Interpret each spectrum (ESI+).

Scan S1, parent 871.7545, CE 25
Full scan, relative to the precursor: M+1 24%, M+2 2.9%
549.481 100 C34H63NO4+•
95.086 93 C7H11+
81.071 82 C6H9+
573.483 77
577.513 72 C36H67NO4+•
548.477 70
574.488 69 C36H64NO4+
576.508 63
550.483 60
578.515 56
603.529 52 C38H69NO4+•
602.525 51
572.476 50
109.102 42 C8H13+
604.532 41 C38H70NO4+
121.102 38 C9H13+
598.487 37 C38H64NO4+
93.071 36 C7H9+
597.483 36
575.499 35
119.086 34 C9H11+
123.118 31 C9H15+
ID: Ion formula C54H99N2O6+; adduct and structure open. Another ion of the same compound would help confirm this. Estimated probability 0.93. RT = 16.0 min

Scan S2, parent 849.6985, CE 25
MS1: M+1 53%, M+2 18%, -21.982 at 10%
849.697 100 precursor
595.472 12 C37H64NaO4+
573.490 7
569.457 5 C35H62NaO4+
547.474 3
95.086 1 C7H11+
81.071 1 C6H9+
237.222 1 C16H29O+
135.117 1 C10H15+
121.102 1 C9H13+
576.501 1
109.102 1 C8H13+
575.501 1
123.118 1 C9H15+
577.505 1 C40H65O2+
ID: Tentative composition C53H94NaO6+. RT = 16.1 min

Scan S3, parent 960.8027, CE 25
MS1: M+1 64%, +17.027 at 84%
615.538 100 C40H71O4+
102.129 40
95.086 28 C7H11+
81.071 25 C6H9+
639.536 18
93.071 14 C7H9+
109.102 13 C8H13+
119.086 13 C9H11+
647.508 13 C43H67O4+
103.132 13
121.102 12 C9H13+
663.536 12
107.086 12 C8H11+
91.055 11 C7H7+
133.102 11 C10H13+
135.118 11 C10H15+
79.055 10 C6H7+
105.071 10 C8H9+
203.180 9 C15H23+
97.102 9 C7H13+
83.086 9 C6H11+
123.118 8 C9H15+
ID: Ion formula C62H106NO6+; adduct and structure open. Estimated probability 0.99. RT = 16.4 min

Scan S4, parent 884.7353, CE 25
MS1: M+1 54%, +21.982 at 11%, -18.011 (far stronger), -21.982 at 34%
577.521 100 C37H69O4+
273.186 18
95.086 9 C7H11+
81.071 7 C6H9+
109.102 6 C8H13+
313.274 6
83.086 5 C6H11+
255.176 5 C18H23O+
265.254 5 C18H33O+
88.113 4
611.469 4 C39H63O5+
135.118 4
339.290 4
239.237 4
189.164 4
97.102 3
121.102 3
227.180 3
601.520 3
575.507 3
599.507 3
161.133 3
ID: Level 4: C55H94O7 | [M+NH4]+. RT = 15.6 min

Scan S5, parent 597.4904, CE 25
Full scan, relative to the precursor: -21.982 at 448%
597.490 100 precursor
81.071 26 C6H9+
95.086 22 C7H11+
93.071 17 C7H9+
121.102 14 C9H13+
337.275 14
109.102 12 C8H13+
107.086 12 C8H11+
135.117 10 C10H15+
79.055 9 C6H7+
163.149 7 C12H19+
123.117 7 C9H15+
263.238 7
133.102 7 C10H13+
91.055 6 C7H7+
119.086 6 C9H11+
147.117 5 C11H15+
161.133 5 C12H17+
83.086 5 C6H11+
149.133 5 C11H17+
105.071 5 C8H9+
261.222 5
ID: Ion formula C39H65O4+; adduct and structure open. Estimated probability 1.00. RT = 16.2 min

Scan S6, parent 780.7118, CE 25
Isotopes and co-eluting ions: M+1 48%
507.443 100 C32H59O4+
577.521 54 C37H69O4+
481.427 53 C30H57O4+
521.459 52 C33H61O4+
535.474 52 C34H63O4+
509.458 47 C32H61O4+
95.086 29 C7H11+
563.504 25
549.489 22
81.071 17 C6H9+
109.102 16 C8H13+
495.443 15 C31H59O4+
83.086 12 C6H11+
85.102 10 C6H13+
123.118 9 C9H15+
97.102 9 C7H13+
184.074 9
265.254 8 C18H33O+
537.492 8 C34H65O4+
135.117 7 C10H15+
121.102 7 C9H13+
524.533 6
ID: [M+NH4]+ of TG 45:1, C48H90O6 (rule-based lipid annotation). RT = 16.2 min

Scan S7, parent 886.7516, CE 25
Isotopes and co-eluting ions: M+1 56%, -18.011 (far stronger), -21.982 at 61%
575.505 100 C35H68NaO4+
601.521 10 C37H70NaO4+
573.490 7
95.086 7 C7H11+
81.071 5 C6H9+
88.113 5 C5H14N+
109.102 4 C8H13+
121.102 3
83.086 3
135.117 3
123.117 3
339.291 3
97.102 2
603.536 2
265.253 2
263.237 2
ID: Ion formula C53H101NNaO7+; adduct and structure open. Another ion of the same compound would help confirm this. Estimated probability 0.96. RT = 15.8 min

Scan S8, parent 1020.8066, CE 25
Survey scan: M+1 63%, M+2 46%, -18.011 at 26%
675.537 100 C45H71O4+
647.506 64 C43H67O4+
81.071 48 C6H9+
95.086 45 C7H11+
93.071 38 C7H9+
91.055 36 C7H7+
337.275 34 C21H37O3+
131.086 31 C10H11+
119.086 30 C9H11+
133.102 27 C10H13+
121.102 26 C9H13+
79.055 25 C6H7+
117.071 24 C9H9+
105.071 24 C8H9+
107.086 24 C8H11+
145.102 23 C11H13+
109.102 22 C8H13+
723.537 20 C49H71O4+
159.117 19 C12H15+
171.117 18 C13H15+
147.117 17 C11H15+
135.117 16 C10H15+
ID: Ion C67H106NO6+, likely [M+NH4]+ of C67H102O6; structure open. Estimated probability 0.93. RT = 15.8 min

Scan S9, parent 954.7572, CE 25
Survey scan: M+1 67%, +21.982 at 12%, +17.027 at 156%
609.490 100 C40H65O4+
95.086 18 C7H11+
91.055 17 C7H7+
81.071 17 C6H9+
131.086 15 C10H11+
695.506 15 C47H67O4+
119.086 13 C9H11+
79.055 13 C6H7+
299.259 12 C18H35O3+
93.071 12 C7H9+
105.071 12 C8H9+
117.071 12 C9H9+
109.102 11 C8H13+
133.102 10 C10H13+
145.102 9 C11H13+
159.117 9 C12H15+
121.102 9 C9H13+
107.086 8 C8H11+
293.226 7
201.164 7 C15H21+
171.117 7
129.070 7 C10H9+
ID: Lipid: TG 59:12 (C62H96O6, [M+NH4]+). RT = 15.7 min

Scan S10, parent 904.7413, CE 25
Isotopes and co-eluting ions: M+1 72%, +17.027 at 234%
559.474 100 C36H63O4+
109.102 39 C8H13+
81.071 38 C6H9+
95.086 37 C7H11+
121.102 24 C9H13+
339.291 23 C21H39O3+
599.506 21 C39H67O4+
607.475 20 C40H63O4+
88.113 20
123.118 20 C9H15+
93.071 20 C7H9+
135.117 19 C10H15+
649.521 18
107.086 17 C8H11+
91.055 15 C7H7+
119.086 14 C9H11+
79.055 14 C6H7+
133.102 14 C10H13+
83.086 13 C6H11+
647.510 12 C43H67O4+
161.133 12 C12H17+
149.133 12 C11H17+
ID: Ion formula C58H98NO6+; adduct and structure open. Estimated probability 0.98. RT = 15.5 min

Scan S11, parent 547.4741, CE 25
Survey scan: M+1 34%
547.474 100 precursor
95.086 19 C7H11+
81.071 17 C6H9+
121.102 11 C9H13+
83.086 10 C6H11+
135.117 10 C10H15+
237.222 10 C16H29O+
109.102 10 C8H13+
97.102 8 C7H13+
123.118 8 C9H15+
137.133 5 C10H17+
149.133 4 C11H17+
219.212 4 C16H27+
111.118 4 C8H15+
93.071 4 C7H9+
107.086 4 C8H11+
211.206 4
85.102 3 C6H13+
79.055 3 C6H7+
263.238 3 C18H31O+
163.149 2 C12H19+
311.259 1
ID: Ion formula C35H63O4+; adduct and structure open. Estimated probability 0.99. RT = 16.0 min

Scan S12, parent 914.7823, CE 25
603.537 100 C39H71O4+
88.113 48
601.522 9 C39H69O4+
95.086 7 C7H11+
265.250 6
81.071 4 C6H9+
83.086 4 C6H11+
121.102 4
135.117 4
264.269 4
262.254 4
109.102 4
97.102 3
339.292 3
615.502 3
263.259 2
111.118 2
247.243 2
ID: Ion formula C57H104NO7+; adduct and structure open. Class: Glycerolipids. Estimated probability 0.97. RT = 16.2 min

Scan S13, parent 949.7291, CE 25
949.729 100 precursor
645.488 9 C41H66NaO4+
693.488 8 C45H66NaO4+
621.488 8 C39H66NaO4+
95.086 4 C7H11+
81.071 4 C6H9+
93.071 3 C7H9+
121.102 3 C9H13+
109.102 2 C8H13+
599.505 2 C37H68NaO4+
623.506 2
91.055 2 C7H7+
79.055 2 C6H7+
122.082 2
600.508 2
601.516 2
313.276 2 C19H37O3+
119.086 2 C9H11+
133.102 2 C10H13+
351.231 2 C22H32NaO2+
131.086 2 C10H11+
105.071 2 C8H9+
ID: Tentative composition C61H98NaO6+. RT = 16.1 min

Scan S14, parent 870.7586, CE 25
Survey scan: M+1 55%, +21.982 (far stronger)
95.087 100 C7H11+
614.490 72
81.071 70 C6H9+
575.507 64 C37H67O4+
523.473 60
573.491 58 C37H65O4+
574.490 57
293.209 50
599.505 48
109.102 46 C8H13+
572.482 45 C37H64O4+•
578.523 42
123.118 41 C9H15+
121.102 41 C9H13+
135.119 38 C10H15+
93.071 37 C7H9+
579.522 36
97.102 35 C7H13+
576.510 35
613.485 34 C39H65O5+
600.515 34 C39H68O4+•
571.475 33 C37H63O4+
ID: Ion formula C55H100NO6+; adduct and structure open. Estimated probability 0.98. RT = 15.7 min

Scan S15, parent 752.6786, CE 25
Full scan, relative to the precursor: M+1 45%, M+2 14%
479.412 100 C30H55O4+
577.521 81 C37H69O4+
453.396 70 C28H53O4+
141.128 15 C9H17O+
95.086 10 C7H11+
81.071 9 C6H9+
265.253 8
109.102 7 C8H13+
123.117 5 C9H15+
83.086 5 C6H11+
563.506 5 C36H67O4+
239.238 5 C16H31O+
97.102 5 C7H13+
135.117 5 C10H15+
481.427 4 C30H57O4+
85.102 4 C6H13+
549.491 4
493.426 4
121.102 4
111.118 3
507.441 2
149.133 2
ID: [M+NH4]+ of TG 43:1, C46H86O6 (rule-based lipid annotation). Only the total of carbons and double bonds is known. RT = 15.7 min

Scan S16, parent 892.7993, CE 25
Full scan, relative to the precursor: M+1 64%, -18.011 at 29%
577.521 100 C37H69O4+
619.533 51 C39H71O5+
593.517 43 C37H69O5+
575.506 37 C37H67O4+
601.521 34
95.086 22 C7H11+
81.071 17 C6H9+
109.102 17 C8H13+
83.086 14 C6H11+
313.275 12
97.102 12 C7H13+
263.238 12 C18H31O+
493.390 11
245.227 10 C18H29+
451.381 10 C28H51O4+
121.102 10 C9H13+
467.375 9
477.396 9 C30H53O4+
339.291 9 C21H39O3+
265.254 9 C18H33O+
123.117 9 C9H15+
549.491 9 C35H65O4+
ID: Ion formula C55H106NO7+; adduct and structure open. Estimated probability 0.97. RT = 16.1 min

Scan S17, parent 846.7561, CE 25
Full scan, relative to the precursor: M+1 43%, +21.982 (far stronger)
577.513 100 C36H67NO4+•
578.515 72
576.509 58
579.518 44
573.481 41 C36H63NO4+•
572.474 40
81.071 30 C6H9+
548.473 28 C34H62NO4+
95.086 27 C7H11+
264.270 26 C18H34N+
549.479 25 C34H63NO4+•
575.501 25
547.469 20
109.102 15 C8H13+
571.469 15
574.493 12
82.074 11
123.118 11 C9H15+
83.087 11 C6H11+
121.102 10 C9H13+
502.499 9
234.194 8
ID: Ion formula C53H100NO6+; adduct and structure open. Estimated probability 0.94. RT = 16.0 min

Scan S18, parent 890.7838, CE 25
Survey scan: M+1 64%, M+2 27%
577.521 100 C37H69O4+
617.517 75 C39H69O5+
591.501 66 C37H67O5+
279.233 32 C18H31O2+
95.086 24 C7H11+
261.222 21
81.071 20 C6H9+
99.081 17 C6H11O+
147.118 13 C11H15+
243.212 12 C18H27+
109.102 12 C8H13+
599.508 12
163.149 11 C12H19+
121.102 10 C9H13+
83.086 10 C6H11+
573.491 9 C37H65O4+
135.117 9 C10H15+
149.133 9 C11H17+
165.128 9 C11H17O+
313.275 9 C19H37O3+
265.253 8
123.117 7 C9H15+
ID: Tentative composition C55H104NO7+. RT = 15.7 min

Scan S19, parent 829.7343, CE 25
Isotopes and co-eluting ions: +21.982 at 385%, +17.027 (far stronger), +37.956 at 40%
829.731 100 precursor
573.490 62 C37H65O4+
95.086 29 C7H11+
575.506 27 C37H67O4+
499.453 26 C34H59O2+
517.464 24 C34H61O3+
81.071 23 C6H9+
313.275 21 C19H37O3+
109.102 18 C8H13+
549.490 18 C35H65O4+
601.522 15 C39H69O4+
83.086 14 C6H11+
123.118 13 C9H15+
811.721 12 C53H95O5+
97.102 12 C7H13+
121.102 10 C9H13+
547.474 10 C35H63O4+
135.118 9 C10H15+
85.102 7 C6H13+
137.133 7 C10H17+
527.485 6 C36H63O2+
545.495 6 C36H65O3+
ID: Ion C53H97O6+, likely [M+H]+ of C53H96O6; structure open. Estimated probability 0.96. RT = 16.5 min

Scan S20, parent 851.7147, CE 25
851.712 100 precursor
597.488 12 C37H66NaO4+
575.505 8 C35H68NaO4+
569.456 6
547.474 4 C33H64NaO4+
578.517 3
579.518 2
577.513 2
95.086 2 C7H11+
549.485 2
81.071 1 C6H9+
121.102 1 C9H13+
135.117 1 C10H15+
83.086 1 C6H11+
97.102 1 C7H13+
551.490 1
212.916 1
237.222 1 C14H30NaO+
550.484 1
109.102 1 C8H13+
580.522 1
595.474 1 C37H64NaO4+
ID: Ion C53H96NaO6+, likely [M+Na]+ of C53H96O6; structure open. Estimated probability 0.92. RT = 16.4 min

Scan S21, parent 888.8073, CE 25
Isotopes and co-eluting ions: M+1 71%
88.113 100
601.521 39 C39H69O4+
575.505 9 C37H67O4+
573.489 5
603.538 4
81.071 4
95.087 3
109.102 3
577.519 3
ID: Ion formula C56H106NO6+; adduct and structure open. Estimated probability 0.97. RT = 16.1 min

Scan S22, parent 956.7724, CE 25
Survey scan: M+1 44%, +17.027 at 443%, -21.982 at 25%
611.506 100 C40H67O4+
635.506 46 C42H67O4+
95.086 36 C7H11+
91.055 36 C7H7+
81.071 33 C6H9+
325.275 33 C20H37O3+
131.086 32 C10H11+
119.086 30 C9H11+
121.102 29 C9H13+
93.071 28 C7H9+
133.102 28 C10H13+
623.506 26 C41H67O4+
79.055 26 C6H7+
105.071 24 C8H9+
203.180 23 C15H23+
117.071 21 C9H9+
201.164 21 C15H21+
159.117 20 C12H15+
109.102 20 C8H13+
145.102 20 C11H13+
135.117 19 C10H15+
313.276 19 C19H37O3+
ID: Ion formula C62H102NO6+; adduct and structure open. Estimated probability 0.98. RT = 15.9 min

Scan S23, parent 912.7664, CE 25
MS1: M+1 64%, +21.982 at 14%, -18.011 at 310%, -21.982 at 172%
551.505 100 C33H68NaO4+
95.086 24 C7H11+
639.501 23 C39H68NaO5+
313.275 21
81.071 19 C6H9+
109.102 14 C8H13+
309.222 13 C20H30NaO+
239.238 13 C16H31O+
83.086 12 C6H11+
85.102 12 C6H13+
145.102 11 C11H13+
131.086 11 C10H11+
575.505 10 C35H68NaO4+
88.113 8 C5H14N+
91.055 8 C7H7+
143.086 8 C11H11+
291.212 8
93.071 8 C7H9+
159.117 8 C12H15+
117.071 8 C9H9+
119.086 7 C9H11+
123.117 7 C9H15+
ID: Ion formula C55H103NNaO7+; adduct and structure open. Another ion of the same compound would help confirm this. Estimated probability 0.93. RT = 15.4 min

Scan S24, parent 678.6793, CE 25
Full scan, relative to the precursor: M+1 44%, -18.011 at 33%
264.270 100
292.301 57
660.668 23 C44H86NO2+
282.280 13 C18H36NO+
252.270 9 C17H34N+
310.311 8
184.074 7
642.658 7 C44H84NO+
280.301 5 C19H38N+
320.332 4
630.659 3
396.423 2
ID: ceramide; Cer 44:1;O2; C44H87NO3; [M+H]+. RT = 15.5 min

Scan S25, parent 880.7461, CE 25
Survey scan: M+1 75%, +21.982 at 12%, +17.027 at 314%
535.474 100 C34H63O4+
575.505 58
197.082 43 C10H13O4+
95.086 36 C7H11+
81.071 32 C6H9+
109.102 23 C8H13+
121.102 19 C9H13+
609.491 18 C40H65O4+
621.491 17 C41H65O4+
135.117 16 C10H15+
579.537 16 C37H71O4+
123.118 15 C9H15+
607.470 14
83.086 13 C6H11+
107.086 13 C8H11+
93.071 12 C7H9+
149.133 12 C11H17+
119.086 11 C9H11+
97.102 10 C7H13+
133.102 10 C10H13+
79.055 9 C6H7+
91.055 9 C7H7+
ID: Lipid: TG 53:7 (C56H94O6, [M+NH4]+). RT = 15.9 min

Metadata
Acquired on: Thermo Q Exactive Plus Orbitrap
Study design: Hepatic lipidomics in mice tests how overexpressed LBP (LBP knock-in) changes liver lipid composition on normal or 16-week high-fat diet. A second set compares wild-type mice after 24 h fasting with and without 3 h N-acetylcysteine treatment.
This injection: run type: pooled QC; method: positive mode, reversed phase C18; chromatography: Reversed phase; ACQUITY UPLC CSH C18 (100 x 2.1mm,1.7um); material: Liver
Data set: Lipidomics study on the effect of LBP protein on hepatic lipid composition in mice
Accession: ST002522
